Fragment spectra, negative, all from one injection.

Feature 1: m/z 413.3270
vs [above 50% of base peak]: 413.328 [precursor]
m [4-15%]: 215.166 [C12H23O3-]; 395.317 [C24H43O4- (H2O lost)]
w [below 4%]: 351.327 [C23H43O2- (CH2O3 lost)]; 197.155 [C12H21O2-]; 222.882; 392.977; 263.136; 377.887; 304.183
Best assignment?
Composition C24H45O5-; not identified further.

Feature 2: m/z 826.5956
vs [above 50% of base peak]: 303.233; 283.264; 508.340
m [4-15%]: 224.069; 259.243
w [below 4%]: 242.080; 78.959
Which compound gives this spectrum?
No confident match or formula.

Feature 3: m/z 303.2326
vs [above 50% of base peak]: 303.233 [precursor]
m [4-15%]: 259.243 [C19H31- (CO2 lost)]
w [below 4%]: 59.014 [C2H3O2-]; 205.196 [C15H25- (C5H6O2 lost)]; 285.222 [C20H29O- (H2O lost)]
What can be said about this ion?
Likely formula C20H32O2 ([M-H]-, ion C20H31O2-).

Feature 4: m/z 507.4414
vs [above 50% of base peak]: 253.217 [C16H29O2-]
s [15-50%]: 284.975
m [4-15%]: 285.975; 319.264 [C21H35O2-]; 310.284; 463.379 [C29H51O4- (C3H8 lost)]
w [below 4%]: 447.350; 445.369; 489.356; 279.233; 225.007; 55.984; 59.014; 219.061; 189.912; 334.406
Annotation?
Composition C32H59O4-; not identified further.

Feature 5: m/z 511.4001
vs [above 50% of base peak]: 511.400 [precursor]; 315.254 [C18H35O4-]
m [4-15%]: 151.149 [C11H19-]; 467.411 [C29H55O4- (CO2 lost)]; 297.244 [C18H33O3-]
w [below 4%]: 313.238; 493.389
Which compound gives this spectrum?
Best ion formula, uncertain: C30H55O6-.

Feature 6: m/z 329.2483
vs [above 50% of base peak]: 329.249 [precursor]
m [4-15%]: 285.259 [C21H33- (CO2 lost)]
w [below 4%]: 231.212 [C17H27- (C5H6O2 lost)]; 59.014 [C2H3O2-]; 251.201 [C16H27O2- (C6H6 lost)]
Best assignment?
Composition C22H33O2-; not identified further. Possibly formed in the source.

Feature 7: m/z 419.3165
vs [above 50% of base peak]: 419.318 [precursor]
s [15-50%]: 375.327 [C25H43O2- (CO2 lost)]
m [4-15%]: 401.306 [C26H41O3- (H2O lost)]; 168.989; 218.986; 283.264 [C18H35O2-]; 357.317 [C25H41O- (CH2O3 lost)]
w [below 4%]: 251.202 [C16H27O2-]; 268.983; 383.296; 378.980
What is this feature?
Likely formula C26H44O4 ([M-H]-, ion C26H43O4-).
Possible structures for C26H44O4 [M-H]- (probability): 0.05 Dihomoursodeoxycholic acid, CC(CCCCC(=O)O)C1CCC2C3C(O)CC4CC(O)CCC4(C)C3CCC12C; 0.05 Dihomodeoxycholic acid, CC(CCCCC(=O)O)C1CCC2C3CCC4CC(O)CCC4(C)C3CC(O)C12C; 0.05 CC(C)CCCC(C)C1CCC2C3CC(C(=O)O)C(C)(CCC(=O)O)C3CCC12C; 0.85 not listed

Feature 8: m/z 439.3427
vs [above 50% of base peak]: 439.343 [precursor]
s [15-50%]: 297.244 [C18H33O3-]
m [4-15%]: 421.333 [C26H45O4- (H2O lost)]; 159.103 [C8H15O3-]; 215.165 [C12H23O3-]; 395.353 [C25H47O3- (CO2 lost)]; 171.103 [C9H15O3-]; 279.233 [C18H31O2-]; 141.092 [C8H13O2-]
w [below 4%]: 113.097 [C7H13O-]; 377.344 [C25H45O2- (CH2O3 lost)]; 157.087 [C8H13O3-]; 197.155 [C12H21O2-]; 241.182 [C14H25O3-]; 169.160 [C11H21O-]; 187.134 [C10H19O3-]; 160.893; 269.212 [C16H29O3-]; 223.171 [C14H23O2-]; 281.249 [C18H33O2-]; 251.202 [C16H27O2-]; 123.082
Annotation?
Likely formula C26H48O5 ([M-H]-, ion C26H47O5-).

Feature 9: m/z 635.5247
vs [above 50% of base peak]: 279.233 [C18H31O2-]
m [4-15%]: 506.301; 146.935; 388.127; 61.035; 430.676; 61.006; 101.017; 442.755; 460.416; 124.081
Best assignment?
Composition C39H71O6-; not identified further.

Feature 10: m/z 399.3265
vs [above 50% of base peak]: 399.327 [precursor]
s [15-50%]: 355.337 [C26H43- (CO2 lost)]
m [4-15%]: 81.114; 355.302 [C25H39O- (C2H4O lost)]; 183.077; 85.061; 113.022; 85.057
What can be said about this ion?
Composition C27H43O2-; not identified further.

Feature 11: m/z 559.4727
vs [above 50% of base peak]: 279.233 [C18H31O2-]
m [4-15%]: 559.474 [precursor]; 277.123
w [below 4%]: 146.083
Identity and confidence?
Composition C36H63O4-; not identified further.

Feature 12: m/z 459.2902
vs [above 50% of base peak]: 459.291 [precursor]
m [4-15%]: 283.171 [C19H23O2-]; 163.113 [C11H15O-]; 295.171 [C20H23O2-]; 51.033
w [below 4%]: 107.050 [C7H7O-]
Identity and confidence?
Composition C31H39O3-; not identified further.
